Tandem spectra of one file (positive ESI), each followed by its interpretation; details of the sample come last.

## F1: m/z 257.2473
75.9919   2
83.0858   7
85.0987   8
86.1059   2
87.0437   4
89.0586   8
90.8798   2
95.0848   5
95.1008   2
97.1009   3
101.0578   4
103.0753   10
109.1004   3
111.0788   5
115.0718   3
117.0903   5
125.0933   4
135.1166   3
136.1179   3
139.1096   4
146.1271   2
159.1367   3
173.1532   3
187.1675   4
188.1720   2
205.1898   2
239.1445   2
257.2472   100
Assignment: Ion formula C16H33O2+; adduct and structure open. Likely class: Fatty Acyls. Eluted at 7.9 min.
Possible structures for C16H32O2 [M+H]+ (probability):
- Methyl pentadecanoate, CCCCCCCCCCCCCCC(=O)OC 25%
- Tetradecyl acetate, CCCCCCCCCCCCCCOC(C)=O 4%
- not listed 71%
Peak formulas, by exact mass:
- 83.0858 = C6H11+
- 87.0437 = C4H7O2+
- 95.0848 = C7H11+
- 97.1009 = C7H13+
- 103.0753 = C5H11O2+
- 109.1004 = C8H13+
- 117.0903 = C6H13O2+
- 135.1166 = C10H15+
- 159.1367 = C9H19O2+
- 173.1532 = C10H21O2+
- 187.1675 = C11H23O2+
- 257.2472 = C16H33O2+ precursor

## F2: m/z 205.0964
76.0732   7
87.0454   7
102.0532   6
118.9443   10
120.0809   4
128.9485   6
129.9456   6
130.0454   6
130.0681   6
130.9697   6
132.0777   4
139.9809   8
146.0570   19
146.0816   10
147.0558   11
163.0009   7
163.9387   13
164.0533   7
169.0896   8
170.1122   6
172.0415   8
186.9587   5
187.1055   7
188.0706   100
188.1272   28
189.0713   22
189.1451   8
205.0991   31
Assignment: Ion formula C11H13N2O2+; adduct and structure open. Eluted at 1.3 min.
Peak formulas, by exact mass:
- 87.0454 = C4H7O2+
- 120.0809 = C8H10N+
- 147.0558 = C8H7N2O+
- 188.0706 = C11H10NO2+
- 205.0991 = C11H13N2O2+ precursor

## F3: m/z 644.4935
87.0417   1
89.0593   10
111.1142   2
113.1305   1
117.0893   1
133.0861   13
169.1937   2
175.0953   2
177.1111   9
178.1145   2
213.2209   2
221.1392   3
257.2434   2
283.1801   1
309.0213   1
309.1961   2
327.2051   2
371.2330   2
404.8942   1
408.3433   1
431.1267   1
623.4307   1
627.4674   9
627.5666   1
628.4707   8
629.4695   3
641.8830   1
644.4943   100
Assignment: C32H70NO11+; most likely C32H66O11 as [M+NH4]+. No structure assigned. Eluted at 6.8 min.
Possible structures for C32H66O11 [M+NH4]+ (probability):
- CCCCCCCCCCCCOCCOCCOCCOCCOCCOCCOCCOCCOCCOCCO 51%
- not listed 49%
Peak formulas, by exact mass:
- 89.0593 = C4H9O2+
- 133.0861 = C6H13O3+
- 169.1937 = C12H25+
- 175.0953 = C8H15O4+
- 177.1111 = C8H17O4+
- 213.2209 = C14H29O+
- 221.1392 = C10H21O5+
- 627.4674 = C32H67O11+
- 644.4943 = C32H70NO11+ precursor

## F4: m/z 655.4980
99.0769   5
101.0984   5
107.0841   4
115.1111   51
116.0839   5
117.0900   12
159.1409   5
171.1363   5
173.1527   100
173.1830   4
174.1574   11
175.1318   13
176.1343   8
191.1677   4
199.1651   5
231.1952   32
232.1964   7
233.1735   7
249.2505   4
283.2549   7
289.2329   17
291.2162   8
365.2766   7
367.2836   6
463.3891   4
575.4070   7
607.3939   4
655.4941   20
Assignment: C34H71O11+; most likely C34H70O11 as [M+H]+. No structure assigned. Eluted at 7.1 min.
Possible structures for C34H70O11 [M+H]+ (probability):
- CCCCOC(C)COC(C)COC(C)COC(C)COC(C)COC(C)COC(C)COC(C)COC(C)COC(C)CO 23%
- CCCCOCC(C)OCC(C)OCC(C)OCC(C)OCC(C)OCC(C)OCC(C)OCC(C)OCC(C)OCC(C)O (in silico) 8%
- not listed 69%
Peak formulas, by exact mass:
- 107.0841 = C8H11+
- 115.1111 = C7H15O+
- 117.0900 = C6H13O2+
- 171.1363 = C10H19O2+
- 173.1527 = C10H21O2+
- 175.1318 = C9H19O3+
- 231.1952 = C13H27O3+
- 233.1735 = C12H25O4+
- 291.2162 = C15H31O5+
- 655.4941 = C34H71O11+ precursor

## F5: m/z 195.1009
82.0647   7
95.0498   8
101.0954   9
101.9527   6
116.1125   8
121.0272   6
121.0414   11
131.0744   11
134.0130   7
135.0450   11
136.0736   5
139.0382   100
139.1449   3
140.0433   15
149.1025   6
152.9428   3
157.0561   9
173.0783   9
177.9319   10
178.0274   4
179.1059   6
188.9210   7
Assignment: C11H15O3+; most likely C11H14O3 as [M+H]+. No structure assigned. Eluted at 4.8 min.
Possible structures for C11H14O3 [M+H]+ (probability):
- Butyl paraben, CCCCOC(=O)c1ccc(O)cc1 39%
- Isobutyl 4-hydroxybenzoate, CC(C)COC(=O)c1ccc(O)cc1 7%
- Ethyl 4-ethoxybenzoate, CCOC(=O)c1ccc(OCC)cc1 4%
- Butyl salicylate, CCCCOC(=O)c1ccccc1O 3%
- not listed 47%
Peak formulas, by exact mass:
- 95.0498 = C6H7O+
- 121.0272 = C7H5O2+
- 135.0450 = C8H7O2+
- 139.0382 = C7H7O3+

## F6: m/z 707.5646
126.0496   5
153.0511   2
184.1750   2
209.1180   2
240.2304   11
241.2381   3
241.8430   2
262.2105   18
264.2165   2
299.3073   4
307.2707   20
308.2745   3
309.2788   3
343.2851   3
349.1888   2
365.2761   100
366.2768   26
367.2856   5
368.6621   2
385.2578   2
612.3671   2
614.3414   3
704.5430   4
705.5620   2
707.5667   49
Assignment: Ion formula C38H76N4NaO6+; adduct and structure open. Eluted at 4.7 min.
Peak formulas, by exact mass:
- 262.2105 = C12H28N3O3+

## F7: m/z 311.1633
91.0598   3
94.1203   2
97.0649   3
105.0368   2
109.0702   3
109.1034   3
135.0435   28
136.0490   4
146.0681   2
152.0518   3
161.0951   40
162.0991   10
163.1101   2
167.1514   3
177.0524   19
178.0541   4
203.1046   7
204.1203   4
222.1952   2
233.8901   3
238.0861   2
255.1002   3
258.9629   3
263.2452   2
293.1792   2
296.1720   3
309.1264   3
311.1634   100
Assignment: Avobenzone, COc1ccc(C(=O)CC(=O)c2ccc(C(C)(C)C)cc2)cc1; C20H22O3, [M+H]+. No standard was run. Eluted at 7.6 min.
Possible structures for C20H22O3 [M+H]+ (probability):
- Avobenzone, COc1ccc(C(=O)CC(=O)c2ccc(C(C)(C)C)cc2)cc1 92%
- not listed 8%
Peak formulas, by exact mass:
- 97.0649 = C6H9O+
- 135.0435 = C8H7O2+ methylenedioxybenzyl or methoxybenzoyl
- 161.0951 = C11H13O+ from *C(=O)c1ccc(C(C)(C)C)cc1
- 163.1101 = C11H15O+ from *C(=O)c1ccc(C(C)(C)C)cc1
- 203.1046 = C13H15O2+ from *C(=O)CC(=O)c1ccc(C(C)(C)C)cc1
- 255.1002 = C16H15O3+ from *c1ccc(C(=O)CC(=O)c2ccc(OC)cc2)cc1
- 311.1634 = C20H23O3+ precursor

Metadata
Sample origin: Homo sapiens
MS platform: maXis
Run details: time: week 0; material: skin swab, Arm; clinical group: healthy; treatment: personal products before study; method: C18 positive ESI, maXis Q-TOF
Dataset: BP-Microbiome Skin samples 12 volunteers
